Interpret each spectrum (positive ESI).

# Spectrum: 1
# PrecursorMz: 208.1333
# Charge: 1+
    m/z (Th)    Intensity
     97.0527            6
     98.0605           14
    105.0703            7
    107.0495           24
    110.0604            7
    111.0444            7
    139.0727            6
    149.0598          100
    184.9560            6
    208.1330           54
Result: Assigned ions: 149.0598 C9H9O2+, 107.0495 C7H7O+. The ion is C12H18NO2+. Confidence 0.99. RT 435 s.

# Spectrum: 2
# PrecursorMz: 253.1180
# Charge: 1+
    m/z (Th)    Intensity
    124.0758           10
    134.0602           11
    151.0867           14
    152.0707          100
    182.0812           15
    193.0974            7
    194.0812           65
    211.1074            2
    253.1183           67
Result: Ion C12H17N2O4+, likely [M+H]+ of C12H16N2O4; structure open. Likely class: Pyridines and derivatives. Confidence 0.97. RT 441 s.
Possible structures for C12H16N2O4 [M+H]+ (probability): CC(=O)NCc1c(COC(C)=O)cnc(C)c1O (in silico) 20%; CC(=O)NCc1c(CO)cnc(C)c1OC(C)=O 3%; not listed 77%

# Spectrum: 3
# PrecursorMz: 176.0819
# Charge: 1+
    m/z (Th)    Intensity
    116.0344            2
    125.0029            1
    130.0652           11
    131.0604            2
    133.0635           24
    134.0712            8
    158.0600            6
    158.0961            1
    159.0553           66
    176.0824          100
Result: Fragment formulas: 159.0553 C9H7N2O+, 134.0712 C7H8N3+. Ion C9H10N3O+, likely [M+H]+ of C9H9N3O; structure open. Confidence 0.85. RT 443 s.
Possible structures for C9H9N3O [M+H]+ (probability): 4-methoxyquinazolin-2-amine, COc1nc(N)nc2ccccc12 11%; 2-amino-3-methylquinazolin-4-one, Cn1c(N)nc2ccccc2c1=O 4%; not listed 85%

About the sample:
Sample origin: Streptomyces scabiei
Mass spectrometer: Q Exactive
Study design: Streptomyces scabiei 87.22 was grown on three media (modified MYM, YMS and OBA) and extracted with ethyl acetate. Medium-only controls were run alongside cultures to separate strain metabolites from medium background.
Medium: modified YMS agar
Genotype: wild type
Extract: ethyl acetate
Strain: 87.22
Data set: Streptomyces scabiei 87.22 MYMm/YMSm/OBA positive and negative ionization mode
